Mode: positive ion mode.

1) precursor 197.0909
{"mz_array": [54.031, 55.017, 55.053, 56.048, 58.065, 68.049, 68.970, 69.053, 76.029, 77.038, 109.873, 129.046, 130.049], "intensity_array": [0.111, 0.159, 0.185, 0.129, 0.200, 1.000, 0.094, 0.068, 0.041, 0.078, 0.058, 0.041, 0.162], "ion": ["", "C3H3O+", "C4H7+", "C3H6N+", "C3H8N+", "C4H6N+", "", "", "", "C6H5+", "", "", "C5H8NO3+ (C4H5N lost)"]}
ID: The ion is C9H13N2O3+. Confidence 0.97. Eluted at 48 s.

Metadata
Source: Antarctic bacteria
Instrument: Agilent QTOF
Study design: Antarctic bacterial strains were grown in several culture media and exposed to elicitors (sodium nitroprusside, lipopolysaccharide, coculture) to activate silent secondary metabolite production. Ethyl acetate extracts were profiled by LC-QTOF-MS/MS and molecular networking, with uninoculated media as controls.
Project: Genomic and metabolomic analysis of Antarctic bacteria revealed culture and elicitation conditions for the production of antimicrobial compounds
Keywords: Metabolome, Antarctic, Bacteria
